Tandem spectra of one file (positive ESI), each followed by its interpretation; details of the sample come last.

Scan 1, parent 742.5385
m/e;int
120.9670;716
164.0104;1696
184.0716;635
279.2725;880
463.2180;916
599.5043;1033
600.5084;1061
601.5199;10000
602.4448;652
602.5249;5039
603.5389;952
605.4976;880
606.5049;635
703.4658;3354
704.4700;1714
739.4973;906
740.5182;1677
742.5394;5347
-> Ion formula C41H77NO8P+; adduct and structure open. Class: Glycerophospholipids. Estimated probability 0.96. Observed at 11.7 min.
Peak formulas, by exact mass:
164.0104 = C4H7NO4P+
599.5043 = C39H67O4+ loss of C2H10NO4P
601.5199 = C39H69O4+ loss of C2H8NO4P
603.5389 = C39H71O4+ loss of C2H6NO4P
606.5049 = C37H69NO3P+ loss of C4H8O5
742.5394 = C41H77NO8P+ precursor

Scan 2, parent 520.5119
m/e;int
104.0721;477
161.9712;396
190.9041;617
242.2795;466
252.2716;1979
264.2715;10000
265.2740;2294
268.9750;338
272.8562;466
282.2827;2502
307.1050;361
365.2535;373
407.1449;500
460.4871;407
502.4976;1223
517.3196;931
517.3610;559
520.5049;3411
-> Cer 18:1;O2/16:0, C34H67NO3, [M+H-H2O]+; ceramide by its class-specific fragments. Double-bond positions are not determined. Observed at 12.2 min.
Peak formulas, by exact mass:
104.0721 = C4H10NO2+
252.2716 = C17H34N+
264.2715 = C18H34N+
282.2827 = C18H36NO+
460.4871 = C32H62N+ loss of C2H4O2
502.4976 = C34H64NO+ loss of H2O

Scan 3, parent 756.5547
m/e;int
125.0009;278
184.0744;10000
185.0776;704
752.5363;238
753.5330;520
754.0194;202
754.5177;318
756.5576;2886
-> Lipid: PC 34:3 (C42H78NO8P, [M+H]+). Observed at 11.7 min.
Peak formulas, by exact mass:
184.0744 = C5H15NO4P+
756.5576 = C42H79NO8P+ precursor

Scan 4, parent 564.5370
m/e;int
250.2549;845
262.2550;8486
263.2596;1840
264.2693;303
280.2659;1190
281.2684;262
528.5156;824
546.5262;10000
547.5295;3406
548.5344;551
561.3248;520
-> C36H70NO3+; most likely C36H69NO3 as [M+H]+. No structure assigned. Class: Sphingolipids. Estimated probability 1.00. Observed at 12.2 min.
Peak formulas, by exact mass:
250.2549 = C17H32N+
262.2550 = C18H32N+
280.2659 = C18H34NO+
528.5156 = C36H66NO+ loss of 2 H2O
546.5262 = C36H68NO2+ loss of H2O

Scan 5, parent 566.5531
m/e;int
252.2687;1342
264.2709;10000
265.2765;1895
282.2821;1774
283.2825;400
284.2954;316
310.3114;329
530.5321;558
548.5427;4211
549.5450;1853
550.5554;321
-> ceramide; Cer 18:1;O2/18:0; C36H71NO3; [M+H]+. Observed at 13.0 min.
Peak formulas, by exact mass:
252.2687 = C17H34N+
264.2709 = C18H34N+
282.2821 = C18H36NO+
530.5321 = C36H68NO+ loss of 2 H2O
548.5427 = C36H70NO2+ loss of H2O

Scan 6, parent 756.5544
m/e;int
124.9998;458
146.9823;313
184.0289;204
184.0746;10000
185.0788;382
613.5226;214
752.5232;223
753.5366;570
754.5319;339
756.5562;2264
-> C42H79NO8P+; most likely C42H78NO8P as [M+H]+. No structure assigned. Class: Glycerophospholipids. Estimated probability 0.96. Observed at 11.7 min.
Peak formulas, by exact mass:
124.9998 = C2H6O4P+
184.0746 = C5H15NO4P+
756.5562 = C42H79NO8P+ precursor

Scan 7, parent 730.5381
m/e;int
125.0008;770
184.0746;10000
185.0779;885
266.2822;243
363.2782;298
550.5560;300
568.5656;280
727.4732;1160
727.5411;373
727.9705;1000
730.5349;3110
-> Lipid: PC 32:2 (C40H76NO8P, [M+H]+). Observed at 11.8 min.
Peak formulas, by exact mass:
125.0008 = C2H6O4P+
184.0746 = C5H15NO4P+
730.5349 = C40H77NO8P+ precursor

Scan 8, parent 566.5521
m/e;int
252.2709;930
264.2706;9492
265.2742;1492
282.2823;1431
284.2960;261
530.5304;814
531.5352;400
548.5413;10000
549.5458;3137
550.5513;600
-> ceramide; Cer 18:1;O2/18:0; C36H71NO3; [M+H]+. Observed at 13.1 min.
Peak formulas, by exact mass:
252.2709 = C17H34N+
264.2706 = C18H34N+
282.2823 = C18H36NO+
530.5304 = C36H68NO+ loss of 2 H2O
548.5413 = C36H70NO2+ loss of H2O

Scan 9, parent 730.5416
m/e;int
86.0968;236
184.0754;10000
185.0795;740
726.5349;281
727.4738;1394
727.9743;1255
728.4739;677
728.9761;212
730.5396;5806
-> phosphatidylcholine; PC 32:2; C40H76NO8P; [M+H]+. Observed at 12.3 min.

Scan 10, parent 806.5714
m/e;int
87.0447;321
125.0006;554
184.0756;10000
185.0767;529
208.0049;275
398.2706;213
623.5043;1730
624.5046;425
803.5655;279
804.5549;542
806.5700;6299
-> [M+H]+ of PC 38:6, C46H80NO8P (rule-based lipid annotation). Observed at 12.3 min.
Peak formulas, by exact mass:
125.0006 = C2H6O4P+
806.5700 = C46H81NO8P+ precursor

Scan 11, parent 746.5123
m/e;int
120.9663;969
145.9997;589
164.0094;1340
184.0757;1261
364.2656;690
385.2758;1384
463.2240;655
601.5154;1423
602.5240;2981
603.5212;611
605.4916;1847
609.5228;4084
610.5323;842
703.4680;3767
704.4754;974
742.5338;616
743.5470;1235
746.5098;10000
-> Ion formula C41H74NNaO7P+; adduct and structure open. Class: Glycerophospholipids. Another ion of the same compound would help confirm this. Estimated probability 0.91. Observed at 11.7 min.
Peak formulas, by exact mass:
164.0094 = C2H8NNaO4P+
463.2240 = C23H37NaO6P+
605.4916 = C39H66NaO3+ loss of C2H8NO4P
609.5228 = C39H70NaO3+ loss of C2H4NO4P
703.4680 = C39H69NaO7P+ loss of C2H5N
746.5098 = C41H74NNaO7P+ precursor

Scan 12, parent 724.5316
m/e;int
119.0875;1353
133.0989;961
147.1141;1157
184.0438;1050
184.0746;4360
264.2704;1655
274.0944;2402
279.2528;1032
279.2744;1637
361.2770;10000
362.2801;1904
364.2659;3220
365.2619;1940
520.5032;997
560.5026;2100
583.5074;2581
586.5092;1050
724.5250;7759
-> Ion formula C41H75NO7P+; adduct and structure open. Class: Glycerophospholipids. Estimated probability 0.98. Observed at 12.2 min.
Peak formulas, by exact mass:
184.0746 = C5H15NO4P+
264.2704 = C18H34N+
361.2770 = C23H37O3+
583.5074 = C39H67O3+ loss of C2H8NO4P
724.5250 = C41H75NO7P+ precursor

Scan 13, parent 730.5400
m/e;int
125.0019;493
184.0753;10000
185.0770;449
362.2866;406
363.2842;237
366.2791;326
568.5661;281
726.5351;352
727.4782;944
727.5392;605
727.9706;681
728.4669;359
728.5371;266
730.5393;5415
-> PC 32:2, C40H76NO8P, [M+H]+; phosphatidylcholine by its class-specific fragments. Sum composition; the individual chains are not resolved. Observed at 11.8 min.

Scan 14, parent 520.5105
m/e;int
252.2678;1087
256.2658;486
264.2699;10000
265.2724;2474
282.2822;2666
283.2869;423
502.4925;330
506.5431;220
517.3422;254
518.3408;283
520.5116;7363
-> ceramide; Cer 18:1;O2/16:0; C34H67NO3; [M+H-H2O]+. Double-bond positions are not determined. Observed at 12.1 min.
Peak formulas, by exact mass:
252.2678 = C17H34N+
256.2658 = C16H34NO+
264.2699 = C18H34N+
282.2822 = C18H36NO+
520.5116 = C34H66NO2+ precursor

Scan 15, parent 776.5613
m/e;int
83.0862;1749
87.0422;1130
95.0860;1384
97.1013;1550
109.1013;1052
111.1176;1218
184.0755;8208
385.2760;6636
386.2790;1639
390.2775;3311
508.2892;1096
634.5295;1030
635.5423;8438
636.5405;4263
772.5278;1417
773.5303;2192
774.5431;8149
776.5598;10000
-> Ion formula C45H79NO7P+; adduct and structure open. Class: Glycerophospholipids. Estimated probability 0.97. Observed at 11.7 min.
Peak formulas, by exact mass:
83.0862 = C6H11+
95.0860 = C7H11+
97.1013 = C7H13+
109.1013 = C8H13+
111.1176 = C8H15+
390.2775 = C20H41NO4P+
635.5423 = C43H71O3+ loss of C2H8NO4P
776.5598 = C45H79NO7P+ precursor

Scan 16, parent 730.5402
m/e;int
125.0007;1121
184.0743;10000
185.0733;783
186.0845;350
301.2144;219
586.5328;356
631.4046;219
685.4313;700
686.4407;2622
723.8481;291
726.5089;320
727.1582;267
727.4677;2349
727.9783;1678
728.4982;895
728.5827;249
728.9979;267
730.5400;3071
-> phosphatidylcholine; PC 32:2; C40H76NO8P; [M+H]+. Sum composition; the individual chains are not resolved. Observed at 13.2 min.
Peak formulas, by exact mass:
125.0007 = C2H6O4P+
184.0743 = C5H15NO4P+
730.5400 = C40H77NO8P+ precursor

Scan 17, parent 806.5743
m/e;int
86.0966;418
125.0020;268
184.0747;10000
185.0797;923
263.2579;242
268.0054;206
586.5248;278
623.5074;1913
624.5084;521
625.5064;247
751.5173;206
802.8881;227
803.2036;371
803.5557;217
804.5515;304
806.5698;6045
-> phosphatidylcholine; PC 38:6; C46H80NO8P; [M+H]+. Sum composition; the individual chains are not resolved. Observed at 12.3 min.
Peak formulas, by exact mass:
86.0966 = C5H12N+
184.0747 = C5H15NO4P+
806.5698 = C46H81NO8P+ precursor

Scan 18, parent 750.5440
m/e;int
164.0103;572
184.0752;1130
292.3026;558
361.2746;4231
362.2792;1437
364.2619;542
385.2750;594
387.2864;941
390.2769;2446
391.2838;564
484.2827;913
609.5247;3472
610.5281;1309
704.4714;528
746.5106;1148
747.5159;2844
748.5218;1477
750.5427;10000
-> Ion formula C43H77NO7P+; adduct and structure open. Class: Glycerophospholipids. Estimated probability 1.00. Observed at 11.8 min.
Peak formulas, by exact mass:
164.0103 = C4H7NO4P+
292.3026 = C20H38N+
361.2746 = C23H37O3+
364.2619 = C18H39NO4P+
390.2769 = C20H41NO4P+
391.2838 = C24H39O4+
484.2827 = C25H43NO6P+
750.5427 = C43H77NO7P+ precursor

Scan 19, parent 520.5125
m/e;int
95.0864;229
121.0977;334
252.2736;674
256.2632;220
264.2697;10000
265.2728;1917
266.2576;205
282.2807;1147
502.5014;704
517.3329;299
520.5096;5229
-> Head-group and chain ions give ceramide: Cer 18:1;O2/16:0, C34H67NO3, [M+H-H2O]+. Observed at 12.1 min.
Peak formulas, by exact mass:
264.2697 = C18H34N+
282.2807 = C18H36NO+
502.5014 = C34H64NO+ loss of H2O
520.5096 = C34H66NO2+ precursor

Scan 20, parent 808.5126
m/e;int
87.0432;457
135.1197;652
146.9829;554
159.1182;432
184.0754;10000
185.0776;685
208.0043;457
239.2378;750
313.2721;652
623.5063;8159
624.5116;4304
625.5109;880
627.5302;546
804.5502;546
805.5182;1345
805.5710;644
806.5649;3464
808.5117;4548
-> C44H75NO10P+; most likely C44H74NO10P as [M+H]+. No structure assigned. Class: Glycerophospholipids. Estimated probability 0.94. Observed at 12.0 min.
Peak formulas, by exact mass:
159.1182 = C12H15+
239.2378 = C16H31O+
808.5117 = C44H75NO10P+ precursor

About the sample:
Source: Mus musculus
Instrument: Bruker impact HD (Q-TOF)
Material: fetal brain
Time: embryonic day 17.5
Project: Maternal and fetal metabolites during MIA (mouse) Streptomycin/control E17.5
